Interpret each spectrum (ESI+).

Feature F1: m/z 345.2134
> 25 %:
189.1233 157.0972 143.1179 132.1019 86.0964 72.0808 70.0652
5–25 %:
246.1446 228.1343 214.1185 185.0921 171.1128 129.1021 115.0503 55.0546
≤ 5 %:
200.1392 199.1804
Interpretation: C15H29N4O5+; most likely C15H28N4O5 as [M+H]+. No structure assigned. Class: Polypeptides. Elutes at 2.8 min.
Peak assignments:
  55.0546: C4H7+
  70.0652: C4H8N+
  72.0808: C4H10N+
  86.0964: C5H12N+
  115.0503: C4H7N2O2+
  129.1021: C6H13N2O+
  132.1019: C6H14NO2+
  143.1179: C7H15N2O+
  157.0972: C7H13N2O2+
  171.1128: C8H15N2O2+
  185.0921: C8H13N2O3+
  189.1233: C8H17N2O3+
  199.1804: C11H23N2O+
  200.1392: C9H18N3O2+
  214.1185: C9H16N3O3+
  228.1343: C10H18N3O3+
  246.1446: C10H20N3O4+ (C5H9NO lost)

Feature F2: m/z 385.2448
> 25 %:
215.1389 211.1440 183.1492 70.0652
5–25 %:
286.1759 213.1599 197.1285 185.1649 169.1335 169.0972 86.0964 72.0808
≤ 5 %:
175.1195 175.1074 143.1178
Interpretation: C18H33N4O5+; most likely C18H32N4O5 as [M+H]+. No structure assigned. Class: Polypeptides. Elutes at 2.8 min.
Peak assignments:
  70.0652: C4H8N+
  72.0808: C4H10N+
  86.0964: C5H12N+
  143.1178: C7H15N2O+
  169.0972: C8H13N2O2+
  169.1335: C9H17N2O+
  175.1074: C7H15N2O3+
  175.1195: C6H15N4O2+
  183.1492: C10H19N2O+
  185.1649: C10H21N2O+
  197.1285: C10H17N2O2+
  211.1440: C11H19N2O2+
  213.1599: C11H21N2O2+
  215.1389: C10H19N2O3+
  286.1759: C13H24N3O4+ (C5H9NO lost)
Candidates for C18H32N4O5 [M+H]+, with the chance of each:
  CC(C)CC(NC(=O)C1CCCN1C(=O)C(N)C(C)C)C(=O)NCC(=O)O (in silico), p=0.14
  CCC(C)C(NC(=O)C1CCCN1C(=O)C(N)C(C)C)C(=O)NCC(=O)O (in silico), p=0.05
  other, p=0.81

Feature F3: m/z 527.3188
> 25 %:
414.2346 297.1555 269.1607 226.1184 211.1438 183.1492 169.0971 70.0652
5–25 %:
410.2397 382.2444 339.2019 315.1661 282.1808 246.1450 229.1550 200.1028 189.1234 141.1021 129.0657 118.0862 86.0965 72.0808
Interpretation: C24H43N6O7+; most likely C24H42N6O7 as [M+H]+. No structure assigned. Class: Polypeptides. Elutes at 2.8 min.
Peak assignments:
  70.0652: C4H8N+
  72.0808: C4H10N+
  86.0965: C5H12N+
  118.0862: C5H12NO2+
  129.0657: C5H9N2O2+
  141.1021: C7H13N2O+
  169.0971: C8H13N2O2+
  183.1492: C10H19N2O+
  189.1234: C8H17N2O3+
  200.1028: C8H14N3O3+
  211.1438: C11H19N2O2+
  226.1184: C10H16N3O3+
  229.1550: C11H21N2O3+
  246.1450: C10H20N3O4+
  269.1607: C12H21N4O3+
  282.1808: C14H24N3O3+
  297.1555: C13H21N4O4+
  315.1661: C13H23N4O5+
  339.2019: C16H27N4O4+
  382.2444: C18H32N5O4+
  410.2397: C19H32N5O5+
  414.2346: C18H32N5O6+

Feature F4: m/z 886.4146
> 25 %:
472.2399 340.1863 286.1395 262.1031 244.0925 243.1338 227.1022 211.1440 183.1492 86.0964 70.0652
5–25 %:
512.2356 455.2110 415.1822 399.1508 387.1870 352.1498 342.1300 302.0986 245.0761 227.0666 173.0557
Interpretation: C37H60N9O16+; most likely C37H59N9O16 as [M+H]+. No structure assigned. Elutes at 2.8 min.
Peak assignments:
  70.0652: C4H8N+
  86.0964: C5H12N+
  173.0557: C6H9N2O4+
  183.1492: C10H19N2O+
  211.1440: C11H19N2O2+
  227.1022: C10H15N2O4+
  243.1338: C11H19N2O4+
  244.0925: C9H14N3O5+
  245.0761: C9H13N2O6+
  262.1031: C9H16N3O6+
  286.1395: C12H20N3O5+
  340.1863: C16H26N3O5+
  352.1498: C16H22N3O6+

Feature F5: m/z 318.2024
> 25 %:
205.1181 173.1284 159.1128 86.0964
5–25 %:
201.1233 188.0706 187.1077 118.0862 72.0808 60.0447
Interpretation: C14H28N3O5+; most likely C14H27N3O5 as [M+H]+. No structure assigned. Class: Polypeptides. Elutes at 2.9 min.
Peak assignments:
  60.0447: C2H6NO+
  72.0808: C4H10N+
  86.0964: C5H12N+
  118.0862: C5H12NO2+
  159.1128: C7H15N2O2+
  173.1284: C8H17N2O2+
  187.1077: C8H15N2O3+
  201.1233: C9H17N2O3+
  205.1181: C8H17N2O4+

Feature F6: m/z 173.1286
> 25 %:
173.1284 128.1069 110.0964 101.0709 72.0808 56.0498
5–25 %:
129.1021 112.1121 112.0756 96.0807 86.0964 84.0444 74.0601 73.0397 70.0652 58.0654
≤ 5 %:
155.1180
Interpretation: The ion is C8H17N2O2+. Elutes at 2.9 min.
Peak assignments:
  56.0498: C3H6N+
  58.0654: C3H8N+
  70.0652: C4H8N+
  72.0808: C4H10N+
  73.0397: C2H5N2O+
  74.0601: C3H8NO+ (C5H9NO lost)
  84.0444: C4H6NO+ (C4H11NO lost)
  86.0964: C5H12N+ (C3H5NO2 lost)
  96.0807: C6H10N+ (C2H7NO2 lost)
  101.0709: C4H9N2O+ (C4H8O lost)
  110.0964: C7H12N+ (CH5NO2 lost)
  112.0756: C6H10NO+ (C2H7NO lost)
  112.1121: C7H14N+ (CH3NO2 lost)
  128.1069: C7H14NO+ (CH3NO lost)
  129.1021: C6H13N2O+ (C2H4O lost)
  155.1180: C8H15N2O+ (H2O lost)
  173.1284: C8H17N2O2+ precursor

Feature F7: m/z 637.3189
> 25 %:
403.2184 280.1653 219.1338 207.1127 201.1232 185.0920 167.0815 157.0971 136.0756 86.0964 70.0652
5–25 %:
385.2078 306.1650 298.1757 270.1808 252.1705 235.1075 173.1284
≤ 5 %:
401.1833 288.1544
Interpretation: C29H45N6O10+; most likely C29H44N6O10 as [M+H]+. No structure assigned. Elutes at 2.9 min.
Peak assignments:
  70.0652: C4H8N+
  86.0964: C5H12N+
  136.0756: C8H10NO+
  157.0971: C7H13N2O2+
  167.0815: C8H11N2O2+
  173.1284: C8H17N2O2+
  185.0920: C8H13N2O3+
  201.1232: C9H17N2O3+
  207.1127: C11H15N2O2+
  219.1338: C9H19N2O4+
  235.1075: C12H15N2O3+
  252.1705: C13H22N3O2+
  270.1808: C13H24N3O3+
  280.1653: C14H22N3O3+
  288.1544: C12H22N3O5+
  298.1757: C14H24N3O4+
  306.1650: C12H24N3O6+
  403.2184: C17H31N4O7+

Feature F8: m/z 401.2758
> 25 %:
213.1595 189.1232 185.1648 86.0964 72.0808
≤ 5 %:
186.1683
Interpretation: C19H37N4O5+; most likely C19H36N4O5 as [M+H]+. No structure assigned. Elutes at 2.9 min.
Peak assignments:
  72.0808: C4H10N+
  86.0964: C5H12N+
  185.1648: C10H21N2O+
  189.1232: C8H17N2O3+
  213.1595: C11H21N2O2+

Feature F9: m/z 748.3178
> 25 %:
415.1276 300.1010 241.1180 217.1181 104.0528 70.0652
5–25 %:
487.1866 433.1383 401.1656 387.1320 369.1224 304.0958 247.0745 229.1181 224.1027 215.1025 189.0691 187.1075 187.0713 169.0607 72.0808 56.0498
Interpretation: C30H50N7O13S+; most likely C30H49N7O13S as [M+H]+. No structure assigned. Class: Polypeptides. Elutes at 2.9 min.
Peak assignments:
  56.0498: C3H6N+
  70.0652: C4H8N+
  72.0808: C4H10N+
  104.0528: C4H10NS+
  169.0607: C7H9N2O3+
  187.0713: C7H11N2O4+
  187.1075: C8H15N2O3+
  215.1025: C9H15N2O4+
  217.1181: C9H17N2O4+
  224.1027: C10H14N3O3+
  229.1181: C10H17N2O4+
  241.1180: C11H17N2O4+

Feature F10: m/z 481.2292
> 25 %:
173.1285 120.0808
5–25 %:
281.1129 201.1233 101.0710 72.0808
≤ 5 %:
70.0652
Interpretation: C22H33N4O8+; most likely C22H32N4O8 as [M+H]+. No structure assigned. Class: Polypeptides. Elutes at 2.9 min.
Peak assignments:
  70.0652: C4H8N+
  72.0808: C4H10N+
  101.0710: C4H9N2O+
  120.0808: C8H10N+
  173.1285: C8H17N2O2+
  201.1233: C9H17N2O3+
  281.1129: C13H17N2O5+
Candidates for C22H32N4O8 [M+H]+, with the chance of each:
  CC(C)CC(NC(=O)C(N)CO)C(=O)NC(Cc1ccccc1)C(=O)NC(CC(=O)O)C(=O)O (in silico), p=0.15
  CCC(C)C(NC(=O)C(N)CO)C(=O)NC(Cc1ccccc1)C(=O)NC(CC(=O)O)C(=O)O (in silico), p=0.06
  other, p=0.79

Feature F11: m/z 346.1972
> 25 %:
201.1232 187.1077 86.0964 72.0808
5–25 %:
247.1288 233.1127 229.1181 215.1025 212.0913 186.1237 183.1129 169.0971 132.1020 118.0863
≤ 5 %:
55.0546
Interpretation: C15H28N3O6+; most likely C15H27N3O6 as [M+H]+. No structure assigned. Class: Polypeptides. Elutes at 2.9 min.
Peak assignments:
  55.0546: C4H7+
  72.0808: C4H10N+
  86.0964: C5H12N+
  118.0863: C5H12NO2+
  132.1020: C6H14NO2+
  169.0971: C8H13N2O2+
  183.1129: C9H15N2O2+
  186.1237: C8H16N3O2+
  187.1077: C8H15N2O3+
  201.1232: C9H17N2O3+
  212.0913: C10H14NO4+
  215.1025: C9H15N2O4+
  229.1181: C10H17N2O4+
  233.1127: C9H17N2O5+
  247.1288: C10H19N2O5+ (C5H9NO lost)
Candidates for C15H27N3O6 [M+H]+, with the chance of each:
  Val-Asp-Ile, CCC(C)C(NC(=O)C(CC(=O)O)NC(=O)C(N)C(C)C)C(=O)O, p=0.09
  Val-Asp-Leu, CC(C)CC(NC(=O)C(CC(=O)O)NC(=O)C(N)C(C)C)C(=O)O, p=0.07
  other, p=0.84

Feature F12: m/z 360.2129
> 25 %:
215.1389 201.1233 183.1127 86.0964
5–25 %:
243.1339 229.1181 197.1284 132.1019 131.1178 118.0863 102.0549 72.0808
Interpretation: C16H30N3O6+; most likely C16H29N3O6 as [M+H]+. No structure assigned. Elutes at 2.9 min.
Peak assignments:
  72.0808: C4H10N+
  86.0964: C5H12N+
  102.0549: C4H8NO2+
  118.0863: C5H12NO2+
  131.1178: C6H15N2O+
  132.1019: C6H14NO2+
  183.1127: C9H15N2O2+
  197.1284: C10H17N2O2+
  201.1233: C9H17N2O3+
  215.1389: C10H19N2O3+
  229.1181: C10H17N2O4+
  243.1339: C11H19N2O4+
Candidates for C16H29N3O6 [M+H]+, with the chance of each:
  Ile-Glu-Val, CCC(C)C(N)C(=O)NC(CCC(=O)O)C(=O)NC(C(=O)O)C(C)C, p=0.43
  Leu-Glu-Val, CC(C)CC(N)C(=O)NC(CCC(=O)O)C(=O)NC(C(=O)O)C(C)C, p=0.09
  other, p=0.48

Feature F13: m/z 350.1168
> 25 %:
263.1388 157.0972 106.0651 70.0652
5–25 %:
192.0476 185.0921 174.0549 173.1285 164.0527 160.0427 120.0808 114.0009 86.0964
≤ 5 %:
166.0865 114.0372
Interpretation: Formula C16H19N3O4S, ion [M+H]+. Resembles Ampicillin (CC1(C)SC2C(N=C(O)C(N)c3ccccc3)C(=O)N2C1C(=O)O) but not peak for peak; possibly an isomer. Elutes at 2.9 min.
Peak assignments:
  70.0652: C4H8N+
  106.0651: C7H8N+
  114.0009: C4H4NOS+
  114.0372: C5H8NS+
  160.0427: C6H10NO2S+
  164.0527: C9H10NS+
  174.0549: C10H8NO2+
  192.0476: C10H10NOS+

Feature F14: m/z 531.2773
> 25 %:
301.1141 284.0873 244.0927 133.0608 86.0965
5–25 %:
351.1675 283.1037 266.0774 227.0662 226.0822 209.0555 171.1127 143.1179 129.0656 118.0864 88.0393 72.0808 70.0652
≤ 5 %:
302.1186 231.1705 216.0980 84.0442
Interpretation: C22H39N6O9+; most likely C22H38N6O9 as [M+H]+. No structure assigned. Class: Carboxylic acids and derivatives. Elutes at 2.9 min.
Peak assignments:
  70.0652: C4H8N+
  72.0808: C4H10N+
  84.0442: C4H6NO+
  86.0965: C5H12N+
  88.0393: C3H6NO2+
  118.0864: C5H12NO2+
  129.0656: C5H9N2O2+
  133.0608: C4H9N2O3+
  143.1179: C7H15N2O+
  171.1127: C8H15N2O2+
  209.0555: C9H9N2O4+
  216.0980: C8H14N3O4+
  226.0822: C9H12N3O4+
  227.0662: C9H11N2O5+
  231.1705: C11H23N2O3+
  244.0927: C9H14N3O5+
  266.0774: C11H12N3O5+
  283.1037: C11H15N4O5+
  284.0873: C11H14N3O6+
  301.1141: C11H17N4O6+

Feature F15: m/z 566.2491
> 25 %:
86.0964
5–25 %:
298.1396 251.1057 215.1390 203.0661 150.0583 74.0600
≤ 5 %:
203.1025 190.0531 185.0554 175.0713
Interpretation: The ion is C22H40N5O10S+. Class: Polypeptides. Elutes at 3.0 min.
Peak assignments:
  74.0600: C3H8NO+
  86.0964: C5H12N+
  150.0583: C5H12NO2S+
  175.0713: C6H11N2O4+
  185.0554: C7H9N2O4+
  190.0531: C7H12NO3S+
  203.0661: C7H11N2O5+
  203.1025: C8H15N2O4+
  215.1390: C10H19N2O3+
  298.1396: C13H20N3O5+

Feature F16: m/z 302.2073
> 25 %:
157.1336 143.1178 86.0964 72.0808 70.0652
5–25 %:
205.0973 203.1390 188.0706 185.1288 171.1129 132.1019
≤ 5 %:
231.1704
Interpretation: C14H28N3O4+; most likely C14H27N3O4 as [M+H]+. No structure assigned. Elutes at 3.0 min.
Peak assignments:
  70.0652: C4H8N+
  72.0808: C4H10N+
  86.0964: C5H12N+
  132.1019: C6H14NO2+
  143.1178: C7H15N2O+
  157.1336: C8H17N2O+
  171.1129: C8H15N2O2+
  185.1288: C9H17N2O2+
  203.1390: C9H19N2O3+ (C5H9NO lost)
  231.1704: C11H23N2O3+ (C3H5NO lost)
Candidates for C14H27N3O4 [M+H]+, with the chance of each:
  Ala-Val-Ile, CCC(C)C(NC(=O)C(NC(=O)C(C)N)C(C)C)C(=O)O, p=0.17
  Ala-Val-Leu, CC(C)CC(NC(=O)C(NC(=O)C(C)N)C(C)C)C(=O)O, p=0.12
  other, p=0.71

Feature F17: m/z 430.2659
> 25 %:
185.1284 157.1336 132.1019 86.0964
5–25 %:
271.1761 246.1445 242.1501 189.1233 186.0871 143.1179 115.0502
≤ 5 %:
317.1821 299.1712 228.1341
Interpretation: C19H36N5O6+; most likely C19H35N5O6 as [M+H]+. No structure assigned. Elutes at 3.0 min.
Peak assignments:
  86.0964: C5H12N+
  115.0502: C4H7N2O2+
  132.1019: C6H14NO2+
  143.1179: C7H15N2O+
  157.1336: C8H17N2O+
  185.1284: C9H17N2O2+
  186.0871: C7H12N3O3+
  189.1233: C8H17N2O3+
  228.1341: C10H18N3O3+
  242.1501: C11H20N3O3+
  246.1445: C10H20N3O4+
  271.1761: C12H23N4O3+
  299.1712: C13H23N4O4+
  317.1821: C13H25N4O5+

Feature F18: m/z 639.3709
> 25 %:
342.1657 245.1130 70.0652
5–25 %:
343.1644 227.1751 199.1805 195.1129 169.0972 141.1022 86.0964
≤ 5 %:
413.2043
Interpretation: C30H51N6O9+; most likely C30H50N6O9 as [M+H]+. No structure assigned. Class: Polypeptides. Elutes at 3.0 min.
Peak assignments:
  70.0652: C4H8N+
  86.0964: C5H12N+
  141.1022: C7H13N2O+
  169.0972: C8H13N2O2+
  195.1129: C10H15N2O2+
  199.1805: C11H23N2O+
  227.1751: C12H23N2O2+
  245.1130: C10H17N2O5+
  342.1657: C15H24N3O6+
  343.1644: C19H23N2O4+
Candidates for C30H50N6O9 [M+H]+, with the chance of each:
  CCC(C)C(N)C(=O)NC(C(=O)NC(C)C(=O)N1CCCC1C(=O)N1CCCC1C(=O)NC(CCC(=O)O)C(=O)O)C(C)CC (in silico), p=0.08
  CCC(C)C(N)C(=O)NC(CC(C)C)C(=O)NC(C)C(=O)N1CCCC1C(=O)N1CCCC1C(=O)NC(CCC(=O)O)C(=O)O (in silico), p=0.03
  other, p=0.89

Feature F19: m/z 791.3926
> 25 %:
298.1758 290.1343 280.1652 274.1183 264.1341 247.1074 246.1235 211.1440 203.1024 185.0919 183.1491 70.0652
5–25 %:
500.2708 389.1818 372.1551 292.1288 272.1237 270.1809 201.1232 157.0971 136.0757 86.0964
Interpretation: C36H55N8O12+; most likely C36H54N8O12 as [M+H]+. No structure assigned. Class: Polypeptides. Elutes at 3.0 min.
Peak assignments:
  70.0652: C4H8N+
  86.0964: C5H12N+
  136.0757: C8H10NO+
  157.0971: C7H13N2O2+
  183.1491: C10H19N2O+
  185.0919: C8H13N2O3+
  201.1232: C9H17N2O3+
  203.1024: C8H15N2O4+
  211.1440: C11H19N2O2+
  246.1235: C13H16N3O2+
  247.1074: C13H15N2O3+
  264.1341: C13H18N3O3+
  270.1809: C13H24N3O3+
  272.1237: C11H18N3O5+
  274.1183: C14H16N3O3+
  280.1652: C14H22N3O3+
  290.1343: C11H20N3O6+
  292.1288: C14H18N3O4+
  298.1758: C14H24N3O4+
  372.1551: C19H22N3O5+
Candidates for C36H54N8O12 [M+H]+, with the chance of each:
  CC(C)CC(NC(=O)C1CCCN1C(=O)C(Cc1ccc(O)cc1)NC(=O)C(N)CCC(N)=O)C(=O)NC(CO)C(=O)N1CCCC1C(=O)NC(CO)C(=O)O (in silico), p=0.08
  CCC(C)C(NC(=O)C1CCCN1C(=O)C(Cc1ccc(O)cc1)NC(=O)C(N)CCC(N)=O)C(=O)NC(CO)C(=O)N1CCCC1C(=O)NC(CO)C(=O)O (in silico), p=0.04
  other, p=0.88

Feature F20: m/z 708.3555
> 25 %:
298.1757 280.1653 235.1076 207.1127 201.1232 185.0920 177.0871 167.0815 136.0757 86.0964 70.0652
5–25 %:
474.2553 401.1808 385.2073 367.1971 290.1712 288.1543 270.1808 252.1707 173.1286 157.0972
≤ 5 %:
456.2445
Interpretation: C32H50N7O11+; most likely C32H49N7O11 as [M+H]+. No structure assigned. Class: Polypeptides. Elutes at 3.0 min.
Peak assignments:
  70.0652: C4H8N+
  86.0964: C5H12N+
  136.0757: C8H10NO+
  157.0972: C7H13N2O2+
  167.0815: C8H11N2O2+
  173.1286: C8H17N2O2+
  177.0871: C6H13N2O4+
  185.0920: C8H13N2O3+
  201.1232: C9H17N2O3+
  207.1127: C11H15N2O2+
  235.1076: C12H15N2O3+
  252.1707: C13H22N3O2+
  270.1808: C13H24N3O3+
  280.1653: C14H22N3O3+
  290.1712: C12H24N3O5+
  298.1757: C14H24N3O4+
  474.2553: C20H36N5O8+

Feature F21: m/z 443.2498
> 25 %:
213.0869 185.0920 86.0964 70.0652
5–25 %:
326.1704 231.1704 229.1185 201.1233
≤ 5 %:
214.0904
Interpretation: C20H35N4O7+; most likely C20H34N4O7 as [M+H]+. No structure assigned. Elutes at 3.0 min.
Peak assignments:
  70.0652: C4H8N+
  86.0964: C5H12N+
  185.0920: C8H13N2O3+
  201.1233: C9H17N2O3+
  213.0869: C9H13N2O4+
  229.1185: C10H17N2O4+
  231.1704: C11H23N2O3+
  326.1704: C15H24N3O5+
Candidates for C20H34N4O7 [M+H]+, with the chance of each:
  CC(C)CC(NC(=O)C(CC(=O)O)NC(=O)C1CCCN1)C(=O)NC(C(=O)O)C(C)C (in silico), p=0.06
  CCC(C)C(NC(=O)C(CC(=O)O)NC(=O)C1CCCN1)C(=O)NC(C(=O)O)C(C)C (in silico), p=0.04
  other, p=0.90

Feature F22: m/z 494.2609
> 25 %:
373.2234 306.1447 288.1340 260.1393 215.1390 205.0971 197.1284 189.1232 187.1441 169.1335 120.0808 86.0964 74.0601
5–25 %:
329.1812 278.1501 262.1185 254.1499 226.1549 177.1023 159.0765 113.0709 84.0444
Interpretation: C23H36N5O7+; most likely C23H35N5O7 as [M+H]+. No structure assigned. Class: Polypeptides. Elutes at 3.0 min.
Peak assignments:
  74.0601: C3H8NO+
  84.0444: C4H6NO+
  86.0964: C5H12N+
  113.0709: C5H9N2O+
  120.0808: C8H10N+
  159.0765: C6H11N2O3+
  169.1335: C9H17N2O+
  177.1023: C10H13N2O+
  187.1441: C9H19N2O2+
  189.1232: C8H17N2O3+
  197.1284: C10H17N2O2+
  205.0971: C11H13N2O2+
  215.1390: C10H19N2O3+
  226.1549: C11H20N3O2+
  254.1499: C12H20N3O3+
  260.1393: C14H18N3O2+
  262.1185: C13H16N3O3+
  278.1501: C14H20N3O3+
  288.1340: C15H18N3O3+
  306.1447: C15H20N3O4+
  329.1812: C14H25N4O5+
  373.2234: C20H29N4O3+

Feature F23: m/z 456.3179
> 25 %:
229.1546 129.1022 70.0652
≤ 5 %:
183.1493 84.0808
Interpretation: The ion is C22H42N5O5+. Class: Carboxylic acids and derivatives. Elutes at 3.0 min.
Peak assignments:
  70.0652: C4H8N+
  84.0808: C5H10N+
  129.1022: C6H13N2O+
  183.1493: C10H19N2O+
  229.1546: C11H21N2O3+

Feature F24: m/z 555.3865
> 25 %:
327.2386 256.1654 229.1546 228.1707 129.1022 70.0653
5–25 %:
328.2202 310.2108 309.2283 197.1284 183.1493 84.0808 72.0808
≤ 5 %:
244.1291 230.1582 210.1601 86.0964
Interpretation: C27H51N6O6+; most likely C27H50N6O6 as [M+H]+. No structure assigned. Elutes at 3.0 min.
Peak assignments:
  70.0653: C4H8N+
  72.0808: C4H10N+
  84.0808: C5H10N+
  86.0964: C5H12N+
  129.1022: C6H13N2O+
  183.1493: C10H19N2O+
  197.1284: C10H17N2O2+
  210.1601: C11H20N3O+
  228.1707: C11H22N3O2+
  229.1546: C11H21N2O3+
  244.1291: C10H18N3O4+
  256.1654: C12H22N3O3+
  309.2283: C16H29N4O2+
  327.2386: C16H31N4O3+

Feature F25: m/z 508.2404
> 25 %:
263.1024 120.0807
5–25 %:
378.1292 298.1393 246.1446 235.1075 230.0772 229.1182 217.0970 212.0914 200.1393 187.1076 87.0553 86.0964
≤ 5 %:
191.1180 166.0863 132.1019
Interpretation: C23H34N5O8+; most likely C23H33N5O8 as [M+H]+. No structure assigned. Elutes at 3.0 min.
Peak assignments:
  86.0964: C5H12N+
  87.0553: C3H7N2O+
  120.0807: C8H10N+
  132.1019: C6H14NO2+
  166.0863: C9H12NO2+
  187.1076: C8H15N2O3+
  191.1180: C11H15N2O+
  200.1393: C9H18N3O2+
  212.0914: C10H14NO4+
  217.0970: C12H13N2O2+
  229.1182: C10H17N2O4+
  230.0772: C8H12N3O5+
  235.1075: C12H15N2O3+
  246.1446: C10H20N3O4+
  263.1024: C13H15N2O4+
  298.1393: C13H20N3O5+
  378.1292: C17H20N3O7+
Candidates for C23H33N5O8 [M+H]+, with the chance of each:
  CC(C)CC(NC(=O)C(CC(N)=O)NC(=O)C(CC(=O)O)NC(=O)C(N)Cc1ccccc1)C(=O)O (in silico), p=0.06
  CCC(C)C(NC(=O)C(CC(N)=O)NC(=O)C(CC(=O)O)NC(=O)C(N)Cc1ccccc1)C(=O)O (in silico), p=0.06
  other, p=0.88

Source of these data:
Organism listed for the study: Mammalia
MS platform: Q Exactive
Study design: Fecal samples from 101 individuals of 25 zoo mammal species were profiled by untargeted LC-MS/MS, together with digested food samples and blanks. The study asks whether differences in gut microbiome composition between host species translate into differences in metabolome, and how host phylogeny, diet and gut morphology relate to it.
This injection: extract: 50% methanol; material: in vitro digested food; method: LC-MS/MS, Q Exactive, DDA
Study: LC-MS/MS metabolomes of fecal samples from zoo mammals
Keywords: Feces
MassIVE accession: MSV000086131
